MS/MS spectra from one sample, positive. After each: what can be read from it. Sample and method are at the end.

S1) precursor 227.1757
**Big peaks [30-100%]** 227.176 [C12H23N2O2+ precursor]
**Mid-size peaks [10-30%]** 96.081 [C6H10N+ loss of C6H13NO2],114.091 [C6H12NO+ loss of C6H11NO],209.165 [C12H21N2O+ loss of H2O]
**Small peaks [0-10%]** 79.054 [C6H7+ loss of C6H16N2O2],97.065,113.107 [C6H13N2+ loss of C6H10O2],115.075 [C6H11O2+ loss of C6H12N2]
Best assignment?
Ion formula C12H23N2O2+; adduct and structure open. Estimated probability 0.99. Retention time: 141 s.

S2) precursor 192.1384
**Big peaks [30-100%]** 119.049 [C8H7O+ loss of C4H11N],192.138 [C12H18NO+ precursor]
**Small peaks [0-10%]** 85.029,91.054,99.044,100.076 [C5H10NO+ loss of C7H8],109.065,111.044,174.092
What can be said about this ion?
Ion formula C12H18NO+; adduct and structure open. Likely class: Benzene and substituted derivatives. Estimated probability 1.00. Retention time: 142 s.

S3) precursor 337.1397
**Big peaks [30-100%]** 319.130 [C16H19N2O5+ loss of H2O],337.142 [C16H21N2O6+ precursor]
**Mid-size peaks [10-30%]** 301.118 [C16H17N2O4+ loss of 2 H2O]
**Small peaks [0-10%]** 83.049 [C5H7O+],85.029 [C4H5O2+],87.044 [C4H7O2+],99.044 [C5H7O2+],111.044 [C6H7O2+],275.140 [C15H19N2O3+ loss of CH2O3],291.135 [C15H19N2O4+ loss of CH2O2],305.115,319.093,319.166,320.117
What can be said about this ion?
Likely formula C16H20N2O6 ([M+H]+, ion C16H21N2O6+). Estimated probability 0.76. Retention time: 142 s.

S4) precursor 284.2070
**Big peaks [30-100%]** 89.060 [C4H9O2+ loss of C8H21NO4],133.086 [C6H13O3+ loss of C6H17NO3],239.149 [C10H23O6+ loss of C2H7N]
**Mid-size peaks [10-30%]** 135.102 [C6H15O3+ loss of C6H15NO3],185.129
**Small peaks [0-10%]** 97.029 [C5H5O2+ loss of C7H25NO4],100.076,141.102,151.097 [C6H15O4+ loss of C6H15NO2],177.112,266.103,266.141,266.176,267.133
What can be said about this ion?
Likely formula C12H26O6 ([M+NH4]+, ion C12H30NO6+). Likely class: Organooxygen compounds. Estimated probability 0.90. Retention time: 143 s.
Chance of each structure for C12H26O6 [M+NH4]+: 3,6,9,12,15-Pentaoxaheptadecan-1-ol, CCOCCOCCOCCOCCOCCO, p=0.41; none of these, p=0.59

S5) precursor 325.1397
**Big peaks [30-100%]** 307.129 [C15H19N2O5+ loss of H2O],325.141 [C15H21N2O6+ precursor]
**Mid-size peaks [10-30%]** 279.134 [C14H19N2O4+ loss of CH2O2],289.119 [C15H17N2O4+ loss of 2 H2O],293.161,308.115
**Small peaks [0-10%]** 87.044 [C4H7O2+],122.071,261.123,262.107 [C14H16NO4+ loss of CH5NO2],275.103 [C14H15N2O4+ loss of CH6O2],290.103 [C15H16NO5+ loss of H2O + NH3],293.114 [C14H17N2O5+ loss of CH4O],307.166
Best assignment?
Ion formula C15H21N2O6+; adduct and structure open. Estimated probability 0.99. Retention time: 143 s.

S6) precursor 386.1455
**Big peaks [30-100%]** 83.049 [C5H7O+],85.029 [C4H5O2+],87.044 [C4H7O2+],97.029 [C5H5O2+],99.044 [C5H7O2+],111.044 [C6H7O2+],127.039 [C6H7O3+],141.055 [C7H9O3+],155.034 [C7H7O4+],159.066 [C7H11O4+],305.102 [C16H17O6+ loss of CH7NO3],333.098 [C17H17O7+ loss of 2 H2O + NH3],351.109,369.118 [C17H21O9+ loss of NH3]
What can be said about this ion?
Ion formula C17H24NO9+; adduct and structure open. Estimated probability 1.00. Retention time: 144 s.

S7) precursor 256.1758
**Big peaks [30-100%]** 89.060 [C4H9O2+ (*CCOCCO)],133.086 [C6H13O3+ (*CCOCCOCCO)],239.149 [C10H23O6+ loss of NH3]
**Small peaks [0-10%]** 151.097 [C6H15O4+ (*OCCOCCOCCO)],177.112 [C8H17O4+ (*CCOCCOCCOCCO)],195.123 [C8H19O5+ (*OCCOCCOCCOCCO)]
What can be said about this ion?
[M+NH4]+ of C10H22O6: pentaethylene glycol, OCCOCCOCCOCCOCCO. Likely class: Organooxygen compounds. Estimated probability 0.91. Retention time: 145 s.
Chance of each structure for C10H22O6 [M+NH4]+: pentaethylene glycol, OCCOCCOCCOCCOCCO, p=0.91; none of these, p=0.09

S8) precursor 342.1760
**Big peaks [30-100%]** 85.029 [C4H5O2+],87.044 [C4H7O2+],97.029 [C5H5O2+],99.044 [C5H7O2+],101.060 [C5H9O2+],111.044 [C6H7O2+],127.039 [C6H7O3+],129.055 [C6H9O3+],143.034 [C6H7O4+ loss of C7H21NO5],169.050 [C8H9O4+ loss of C5H19NO5]
**Mid-size peaks [10-30%]** 115.039 [C5H7O3+],139.039 [C7H7O3+],225.076 [C11H13O5+ loss of C2H15NO4],239.055
Identity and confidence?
Likely formula C13H24O9 ([M+NH4]+, ion C13H28NO9+). Likely class: Organooxygen compounds. Estimated probability 0.92. Retention time: 146 s.

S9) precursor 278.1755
**Big peaks [30-100%]** 158.081 [C7H12NO3+ loss of C9H12],278.176 [C16H24NO3+ precursor]
**Small peaks [0-10%]** 98.060 [C5H8NO+ loss of C11H16O2],111.044 [C6H7O2+ loss of C10H17NO],125.060 [C7H9O2+ loss of C9H15NO],126.055 [C6H8NO2+ loss of C10H16O],128.071 [C6H10NO2+ loss of C10H14O],170.081 [C8H12NO3+ loss of C8H12],204.087,218.118 [C13H16NO2+ loss of C3H8O],232.133 [C14H18NO2+ loss of C2H6O],260.093,260.129,260.165 [C16H22NO2+ loss of H2O]
What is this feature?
Tentative composition C16H24NO3+. Estimated probability 0.77. Retention time: 146 s.

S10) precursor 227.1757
**Big peaks [30-100%]** 227.176 [C12H23N2O2+ precursor]
**Mid-size peaks [10-30%]** 96.081 [C6H10N+ loss of C6H13NO2],114.091 [C6H12NO+ loss of C6H11NO],209.165 [C12H21N2O+ loss of H2O]
**Small peaks [0-10%]** 79.054 [C6H7+ loss of C6H16N2O2],97.065,113.107 [C6H13N2+ loss of C6H10O2],115.075 [C6H11O2+ loss of C6H12N2]
What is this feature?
Ion formula C12H23N2O2+; adduct and structure open. Estimated probability 0.99. Retention time: 147 s.

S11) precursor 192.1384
**Big peaks [30-100%]** 119.049 [C8H7O+ loss of C4H11N],192.138 [C12H18NO+ precursor]
**Small peaks [0-10%]** 75.044,83.049,85.029,91.054,99.044,100.076 [C5H10NO+ loss of C7H8],109.065,111.044,143.070,174.091,174.128
Annotation?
Ion formula C12H18NO+; adduct and structure open. Likely class: Benzene and substituted derivatives. Estimated probability 1.00. Retention time: 148 s.

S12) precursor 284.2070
**Big peaks [30-100%]** 89.060 [C4H9O2+ loss of C8H21NO4],133.086 [C6H13O3+ loss of C6H17NO3],239.149 [C10H23O6+ loss of C2H7N]
**Mid-size peaks [10-30%]** 135.102 [C6H15O3+ loss of C6H15NO3]
**Small peaks [0-10%]** 87.044,100.076,141.102,151.097 [C6H15O4+ loss of C6H15NO2],177.113,185.129,195.123 [C8H19O5+ loss of C4H11NO],266.103,266.141,266.176
What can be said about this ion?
Likely formula C12H26O6 ([M+NH4]+, ion C12H30NO6+). Likely class: Organooxygen compounds. Estimated probability 0.91. Retention time: 149 s.
Chance of each structure for C12H26O6 [M+NH4]+: 3,6,9,12,15-Pentaoxaheptadecan-1-ol, CCOCCOCCOCCOCCOCCO, p=0.41; none of these, p=0.59

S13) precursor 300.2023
**Big peaks [30-100%]** 89.060 [C4H9O2+ (*CCOCCO)],133.086 [C6H13O3+ (*CCOCCOCCO)],283.182
**Mid-size peaks [10-30%]** 177.112
**Small peaks [0-10%]** 87.044,107.070,195.123,227.176,239.149,265.113,282.104,283.130,283.147
Annotation?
[M+NH4]+ of C12H26O7: Hexaethylene glycol, OCCOCCOCCOCCOCCOCCO. Likely class: Organooxygen compounds. Estimated probability 0.94. Retention time: 151 s.
Chance of each structure for C12H26O7 [M+NH4]+: Hexaethylene glycol, OCCOCCOCCOCCOCCOCCO, p=0.94; none of these, p=0.06

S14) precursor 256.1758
**Big peaks [30-100%]** 89.060 [C4H9O2+ (*CCOCCO)],133.086 [C6H13O3+ (*CCOCCOCCO)],239.149 [C10H23O6+ loss of NH3]
**Small peaks [0-10%]** 151.097 [C6H15O4+ (*OCCOCCOCCO)],177.112 [C8H17O4+ (*CCOCCOCCOCCO)],195.123 [C8H19O5+ (*OCCOCCOCCOCCO)]
What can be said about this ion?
[M+NH4]+ of C10H22O6: pentaethylene glycol, OCCOCCOCCOCCOCCO. Likely class: Organooxygen compounds. Estimated probability 0.91. Retention time: 152 s.
Chance of each structure for C10H22O6 [M+NH4]+: pentaethylene glycol, OCCOCCOCCOCCOCCO, p=0.91; none of these, p=0.09

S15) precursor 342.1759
**Big peaks [30-100%]** 85.029 [C4H5O2+],87.044 [C4H7O2+],97.029 [C5H5O2+],99.044 [C5H7O2+],101.060 [C5H9O2+],111.044 [C6H7O2+],129.055 [C6H9O3+],139.039 [C7H7O3+],169.050 [C8H9O4+ loss of C5H19NO5]
**Mid-size peaks [10-30%]** 115.039 [C5H7O3+],127.039 [C6H7O3+],131.070 [C6H11O3+],143.034 [C6H7O4+ loss of C7H21NO5],325.135
Best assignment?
Likely formula C13H24O9 ([M+NH4]+, ion C13H28NO9+). Likely class: Organooxygen compounds. Estimated probability 0.91. Retention time: 152 s.

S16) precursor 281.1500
**Big peaks [30-100%]** 281.151 [C14H21N2O4+ precursor]
**Mid-size peaks [10-30%]** 147.092 [C9H11N2+ loss of C5H10O4],263.140 [C14H19N2O3+ loss of H2O]
**Small peaks [0-10%]** 124.076 [C7H10NO+ loss of C7H11NO3],136.062,151.097 [C6H15O4+ loss of C8H6N2],162.041,168.102 [C9H14NO2+ loss of C5H7NO2],235.147,245.130,246.113 [C14H16NO3+ loss of H2O + NH3],249.124 [C13H17N2O3+ loss of CH4O],263.106,264.124 [C14H18NO4+ loss of NH3]
Annotation?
Ion formula C14H21N2O4+; adduct and structure open. Estimated probability 0.94. Retention time: 153 s.

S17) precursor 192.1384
**Big peaks [30-100%]** 119.049 [C8H7O+ loss of C4H11N],192.138 [C12H18NO+ precursor]
**Small peaks [0-10%]** 83.049,85.029,91.054,97.065,99.044,100.076 [C5H10NO+ loss of C7H8],101.060,109.065,111.044,174.091,174.128
Identity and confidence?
Ion formula C12H18NO+; adduct and structure open. Likely class: Benzene and substituted derivatives. Estimated probability 1.00. Retention time: 154 s.

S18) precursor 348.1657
**Big peaks [30-100%]** 114.092,207.065,295.118 [C15H19O6+ loss of 2 H2O + NH3],316.140 [C14H22NO7+ loss of CH4O]
**Mid-size peaks [10-30%]** 85.029 [C4H5O2+],98.060,111.044 [C6H7O2+],224.092,267.087 [C13H15O6+ loss of C2H11NO2],285.097 [C13H17O7+ loss of C2H9NO],295.082,313.092,313.128 [C15H21O7+ loss of H2O + NH3],330.140
What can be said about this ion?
Ion formula C15H26NO8+; adduct and structure open. Estimated probability 0.94. Retention time: 154 s.

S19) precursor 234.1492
**Big peaks [30-100%]** 234.149 [C14H20NO2+ precursor]
**Mid-size peaks [10-30%]** 84.045 [C4H6NO+ loss of C10H14O],110.060 [C6H8NO+ loss of C8H12O],126.055 [C6H8NO2+ loss of C8H12],128.071 [C6H10NO2+ loss of C8H10],202.108,216.102
**Small peaks [0-10%]** 86.060 [C4H8NO+ loss of C10H12O],111.044 [C6H7O2+ loss of C8H13N],114.055 [C5H8NO2+ loss of C9H12],116.071 [C5H10NO2+ loss of C9H10],152.071 [C8H10NO2+ loss of C6H10],170.082,188.107 [C12H14NO+ loss of C2H6O]
Best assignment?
Ion formula C14H20NO2+; adduct and structure open. Estimated probability 0.97. Retention time: 155 s.

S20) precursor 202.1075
**Big peaks [30-100%]** 84.045 [C4H6NO+ loss of C5H10O3],126.055 [C6H8NO2+ loss of C3H8O2],128.071 [C6H10NO2+ loss of C3H6O2]
**Mid-size peaks [10-30%]** 83.049 [C5H7O+ loss of C4H9NO3],86.060 [C4H8NO+ loss of C5H8O3],110.060 [C6H8NO+ loss of C3H8O3],111.044 [C6H7O2+ loss of C3H9NO2],125.060 [C7H9O2+ loss of C2H7NO2],142.086 [C7H12NO2+ loss of C2H4O2],152.071 [C8H10NO2+ loss of CH6O2],170.081 [C8H12NO3+ loss of CH4O],202.106 [C9H16NO4+ precursor]
**Small peaks [0-10%]** 97.065 [C6H9O+ loss of C3H7NO3],114.055 [C5H8NO2+ loss of C4H8O2]
Identity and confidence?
Ion formula C9H16NO4+; adduct and structure open. Estimated probability 1.00. Retention time: 155 s.

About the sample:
Source given for the study: environmental samples
Acquired on: Q Exactive
Preparation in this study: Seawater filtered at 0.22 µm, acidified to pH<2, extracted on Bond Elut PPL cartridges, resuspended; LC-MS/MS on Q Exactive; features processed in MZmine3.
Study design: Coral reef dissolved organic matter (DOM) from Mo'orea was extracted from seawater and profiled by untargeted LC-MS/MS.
Material: seawater DOM (PPL extract)
Method: Q Exactive LC-MS/MS, PPL extract
Setting: coral reef, Mo'orea
Study: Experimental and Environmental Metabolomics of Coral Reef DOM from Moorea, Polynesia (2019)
